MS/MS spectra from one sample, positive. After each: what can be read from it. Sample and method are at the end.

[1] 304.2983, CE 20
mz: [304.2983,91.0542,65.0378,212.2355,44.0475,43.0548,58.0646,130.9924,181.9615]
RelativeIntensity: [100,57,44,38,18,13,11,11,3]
ann: ["C21H38N+ (precursor)","C7H7+","C5H5+","C14H30N+ (C7H8 lost)",null,"C3H7+","C3H8N+",null,null]
[M]+ of C21H38N: Benzododecinium, CCCCCCCCCCCC[N+](C)(C)Cc1ccccc1, or an isomer much like it. tR 20.3 min.
Structure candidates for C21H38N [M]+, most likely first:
Benzododecinium, CCCCCCCCCCCC[N+](C)(C)Cc1ccccc1 99%
something else 1%

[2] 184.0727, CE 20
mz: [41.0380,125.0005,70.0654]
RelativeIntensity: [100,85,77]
ann: ["C3H5+ (C2H10NO4P lost)",null,"C4H8N+ (CH7O4P lost)"]
The ion is C5H15NO4P+. Possibly formed in the source. tR 16.9 min.

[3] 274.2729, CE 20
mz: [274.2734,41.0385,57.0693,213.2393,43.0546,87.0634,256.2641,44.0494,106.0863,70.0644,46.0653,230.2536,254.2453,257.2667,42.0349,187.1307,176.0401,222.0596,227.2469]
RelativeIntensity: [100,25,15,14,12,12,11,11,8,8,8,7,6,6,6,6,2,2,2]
ann: ["C16H36NO2+ (precursor)","C3H5+","C4H9+",null,"C3H7+",null,null,"C2H6N+","C4H12NO2+ (C12H24 lost)","C4H8N+","C2H8N+",null,null,null,null,null,null,null,null]
The ion is C16H36NO2+. tR 19.7 min.
Structure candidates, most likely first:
Palmitic acid, CCCCCCCCCCCCCCCC(=O)O as [M+NH4]+ 30%
Ethyl myristate, CCCCCCCCCCCCCC(=O)OCC as [M+NH4]+ 9%
Methyl pentadecanoate, CCCCCCCCCCCCCCC(=O)OC as [M+NH4]+ 5%
Lauryldiethanolamine, CCCCCCCCCCCCN(CCO)CCO as [M+H]+ 4%
something else 52%

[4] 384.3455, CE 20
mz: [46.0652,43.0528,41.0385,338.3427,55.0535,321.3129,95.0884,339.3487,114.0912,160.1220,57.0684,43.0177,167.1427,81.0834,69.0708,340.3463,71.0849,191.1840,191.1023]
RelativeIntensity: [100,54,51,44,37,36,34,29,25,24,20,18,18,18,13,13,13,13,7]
ann: ["C2H8N+",null,"C3H5+",null,"C4H7+","C22H41O+ (CH5NO2 lost)",null,null,"C6H12NO+",null,null,"C2H3O+","C11H19O+",null,null,null,"C5H11+",null,null]
The ion is C23H46NO3+. tR 18.8 min.

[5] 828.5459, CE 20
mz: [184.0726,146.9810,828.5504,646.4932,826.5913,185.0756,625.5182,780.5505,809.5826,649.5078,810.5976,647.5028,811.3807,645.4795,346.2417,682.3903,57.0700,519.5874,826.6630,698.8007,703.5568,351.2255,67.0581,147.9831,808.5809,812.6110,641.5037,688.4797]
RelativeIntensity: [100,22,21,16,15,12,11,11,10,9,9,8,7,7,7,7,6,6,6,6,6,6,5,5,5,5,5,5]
ann: [null,"C2H5NaO4P+","C46H80NNaO8P+ (precursor)",null,null,null,"C41H69O4+",null,null,null,null,"C43H67O4+ (C3H13NNaO4P lost)",null,null,null,null,"C4H9+",null,null,null,null,null,null,null,null,null,"C41H70O3P+ (C5H10NNaO5 lost)",null]
The ion is C46H80NNaO8P+. Another ion of the same compound would help confirm this. tR 17.1 min.

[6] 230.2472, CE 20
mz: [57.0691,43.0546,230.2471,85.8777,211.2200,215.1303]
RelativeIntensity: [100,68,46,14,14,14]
ann: ["C4H9+ (C10H23NO lost)","C3H7+ (C11H25NO lost)","C14H32NO+ (precursor)",null,null,null]
The ion is C14H32NO+. tR 20.7 min.

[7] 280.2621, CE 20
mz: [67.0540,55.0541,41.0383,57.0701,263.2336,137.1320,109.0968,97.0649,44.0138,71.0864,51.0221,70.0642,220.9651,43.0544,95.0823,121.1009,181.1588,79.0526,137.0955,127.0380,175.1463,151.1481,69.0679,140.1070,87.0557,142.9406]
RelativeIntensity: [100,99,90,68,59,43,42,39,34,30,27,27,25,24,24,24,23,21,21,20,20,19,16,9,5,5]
ann: ["C5H7+","C4H7+","C3H5+","C4H9+",null,"C10H17+ (C8H17NO lost)",null,"C6H9O+ (C12H25N lost)","CH2NO+",null,"C4H3+","C4H8N+",null,"C3H7+",null,"C9H13+ (C9H21NO lost)","C12H21O+ (C6H13N lost)",null,"C9H13O+ (C9H21N lost)",null,null,"C11H19+ (C7H15NO lost)",null,"C8H14NO+ (C10H20 lost)",null,null]
The ion is C18H34NO+. tR 17.0 min.

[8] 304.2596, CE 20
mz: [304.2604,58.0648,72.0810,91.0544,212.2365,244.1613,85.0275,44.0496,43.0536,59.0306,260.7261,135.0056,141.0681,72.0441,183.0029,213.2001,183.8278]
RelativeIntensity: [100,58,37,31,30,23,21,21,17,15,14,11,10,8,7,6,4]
ann: ["C18H35NNaO+ (precursor)","C3H8N+","C4H10N+","C7H7+","C14H30N+ (C4H5NaO lost)",null,null,"C2H6N+","C3H7+",null,null,null,null,"C3H6NO+",null,null,null]
C18H35NNaO+; most likely C18H35NO as [M+Na]+. No structure assigned. Another ion of the same compound would help confirm this. tR 18.0 min.

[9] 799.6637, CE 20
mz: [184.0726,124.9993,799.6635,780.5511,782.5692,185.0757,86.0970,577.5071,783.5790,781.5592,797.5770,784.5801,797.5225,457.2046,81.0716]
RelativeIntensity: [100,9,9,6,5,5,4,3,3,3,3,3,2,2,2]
ann: ["C5H15NO4P+","C2H6O4P+","C46H92N2O6P+ (precursor)",null,null,null,"C5H12N+",null,null,null,null,null,null,null,null]
Level 3: SM 41:2;O2 | C46H91N2O6P | [M+H]+. tR 15.9 min.

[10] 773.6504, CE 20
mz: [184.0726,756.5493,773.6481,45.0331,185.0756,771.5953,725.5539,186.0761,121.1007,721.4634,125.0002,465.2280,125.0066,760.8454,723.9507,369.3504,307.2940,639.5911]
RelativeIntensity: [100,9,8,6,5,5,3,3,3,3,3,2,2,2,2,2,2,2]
ann: ["C5H15NO4P+",null,"C44H90N2O6P+ (precursor)","C2H5O+",null,null,null,null,null,null,null,null,null,null,null,null,null,null]
[M+H]+ of SM 39:1;O2, C44H89N2O6P. tR 16.2 min.

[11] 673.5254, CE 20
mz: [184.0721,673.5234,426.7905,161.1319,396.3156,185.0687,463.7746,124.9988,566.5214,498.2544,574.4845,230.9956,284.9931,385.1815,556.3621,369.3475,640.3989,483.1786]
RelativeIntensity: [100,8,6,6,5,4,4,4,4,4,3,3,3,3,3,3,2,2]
ann: ["C5H15NO4P+","C37H74N2O6P+ (precursor)",null,"C12H17+",null,"C4H14N2O4P+",null,null,null,null,null,null,null,null,null,null,null,null]
sphingomyelin; SM 32:2;O2; C37H73N2O6P; [M+H]+. Sum composition; the individual chains are not resolved. tR 16.2 min.

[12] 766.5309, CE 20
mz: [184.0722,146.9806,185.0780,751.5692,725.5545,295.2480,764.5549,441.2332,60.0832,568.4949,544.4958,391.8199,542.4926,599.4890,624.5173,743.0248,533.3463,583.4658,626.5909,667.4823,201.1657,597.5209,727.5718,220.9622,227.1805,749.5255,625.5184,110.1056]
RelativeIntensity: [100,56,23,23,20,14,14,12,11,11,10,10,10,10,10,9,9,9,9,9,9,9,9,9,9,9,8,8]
ann: [null,"C2H5NaO4P+",null,null,null,null,null,null,null,null,null,null,null,null,null,null,null,null,null,null,null,null,null,null,null,null,null,null]
The ion is C41H78NNaO8P+. Another ion of the same compound would help confirm this. tR 16.0 min.

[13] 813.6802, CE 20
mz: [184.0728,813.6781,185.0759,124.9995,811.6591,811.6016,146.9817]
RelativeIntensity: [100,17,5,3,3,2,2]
ann: ["C5H15NO4P+","C47H94N2O6P+ (precursor)",null,null,null,null,null]
[M+H]+ of SM 42:2;O2, C47H93N2O6P. tR 17.5 min.

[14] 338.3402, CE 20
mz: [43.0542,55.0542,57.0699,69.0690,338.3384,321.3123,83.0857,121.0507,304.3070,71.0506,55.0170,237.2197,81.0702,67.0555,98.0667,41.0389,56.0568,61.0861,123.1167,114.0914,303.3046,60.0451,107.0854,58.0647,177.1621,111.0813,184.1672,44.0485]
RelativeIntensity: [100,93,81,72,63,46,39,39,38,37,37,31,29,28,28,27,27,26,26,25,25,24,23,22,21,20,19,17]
ann: ["C3H7+","C4H7+","C4H9+","C5H9+","C22H44NO+ (precursor)",null,"C6H11+",null,null,null,"C3H3O+","C16H29O+ (C6H15N lost)","C6H9+",null,null,"C3H5+",null,null,"C9H15+","C6H12NO+","C22H39+ (H2O + NH3 lost)","C2H6NO+","C8H11+","C3H8N+","C13H21+ (C9H23NO lost)",null,null,"C2H6N+"]
The ion is C22H44NO+. tR 18.8 min.

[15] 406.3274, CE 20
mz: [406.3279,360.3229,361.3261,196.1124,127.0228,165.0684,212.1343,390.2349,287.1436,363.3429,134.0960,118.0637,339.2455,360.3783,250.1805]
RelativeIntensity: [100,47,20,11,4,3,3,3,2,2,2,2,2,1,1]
ann: ["C23H45NNaO3+ (precursor)","C22H43NNaO+ (CH2O2 lost)",null,null,null,null,null,null,null,null,"C9H12N+","C8H8N+",null,null,null]
The ion is C23H45NNaO3+. Another ion of the same compound would help confirm this. tR 18.9 min.

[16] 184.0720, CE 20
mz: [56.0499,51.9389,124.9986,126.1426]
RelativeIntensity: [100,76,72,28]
ann: ["C3H6N+ (C2H9O4P lost)",null,"C2H6O4P+ (C3H9N lost)",null]
The ion is C5H15NO4P+. Possibly formed in the source. tR 15.8 min.

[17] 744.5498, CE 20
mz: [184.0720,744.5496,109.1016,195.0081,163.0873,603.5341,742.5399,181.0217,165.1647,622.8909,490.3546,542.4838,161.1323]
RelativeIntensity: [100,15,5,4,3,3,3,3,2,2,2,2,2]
ann: ["C5H15NO4P+","C41H79NO8P+ (precursor)","C8H13+",null,null,null,null,null,null,null,null,null,null]
The ion is C41H79NO8P+. Class: Glycerophospholipids. tR 16.1 min.

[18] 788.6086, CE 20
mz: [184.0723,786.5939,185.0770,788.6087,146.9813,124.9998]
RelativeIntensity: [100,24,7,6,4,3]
ann: ["C5H15NO4P+",null,null,"C44H87NO8P+ (precursor)",null,null]
C44H87NO8P+; most likely C44H86NO8P as [M+H]+. No structure assigned. Class: Glycerophospholipids. tR 17.9 min.

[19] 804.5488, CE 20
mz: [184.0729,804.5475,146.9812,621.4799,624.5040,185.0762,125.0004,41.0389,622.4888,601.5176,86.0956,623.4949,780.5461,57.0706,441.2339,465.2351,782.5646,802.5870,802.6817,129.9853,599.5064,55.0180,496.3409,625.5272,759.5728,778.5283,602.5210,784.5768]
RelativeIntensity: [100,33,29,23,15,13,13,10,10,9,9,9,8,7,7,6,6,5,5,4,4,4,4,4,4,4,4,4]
ann: ["C5H15NO4P+","C46H79NO8P+ (precursor)",null,null,null,null,null,"C3H5+",null,"C39H69O4+","C5H12N+",null,null,"C4H9+",null,null,null,null,null,null,null,"C3H3O+",null,null,null,null,null,null]
[M+H]+ of PC 38:7, C46H78NO8P. tR 16.8 min.

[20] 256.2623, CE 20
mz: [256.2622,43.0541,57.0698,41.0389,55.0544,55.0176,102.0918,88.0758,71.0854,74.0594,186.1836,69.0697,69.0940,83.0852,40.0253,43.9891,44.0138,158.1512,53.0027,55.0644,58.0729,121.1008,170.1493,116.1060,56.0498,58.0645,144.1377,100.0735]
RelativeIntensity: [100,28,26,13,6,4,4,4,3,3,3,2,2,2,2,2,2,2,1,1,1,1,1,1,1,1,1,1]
ann: ["C16H34NO+ (precursor)","C3H7+","C4H9+ (C12H25NO lost)","C3H5+","C4H7+","C3H3O+","C5H12NO+ (C11H22 lost)","C4H10NO+ (C12H24 lost)","C5H11+ (C11H23NO lost)","C3H8NO+ (C13H26 lost)","C11H24NO+ (C5H10 lost)","C5H9+ (C11H25NO lost)",null,"C6H11+ (C10H23NO lost)",null,null,"CH2NO+",null,null,null,null,null,null,null,null,null,null,null]
C16H34NO+; most likely C16H33NO as [M+H]+. No structure assigned. tR 17.8 min.

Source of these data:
Source: Homo sapiens
Instrument: Bruker TIMS tof MS
Preparation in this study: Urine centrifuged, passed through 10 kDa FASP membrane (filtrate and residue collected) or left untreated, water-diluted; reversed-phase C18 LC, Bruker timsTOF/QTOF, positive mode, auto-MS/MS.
Extract: FASP residue (concentrate)
Material: urine
This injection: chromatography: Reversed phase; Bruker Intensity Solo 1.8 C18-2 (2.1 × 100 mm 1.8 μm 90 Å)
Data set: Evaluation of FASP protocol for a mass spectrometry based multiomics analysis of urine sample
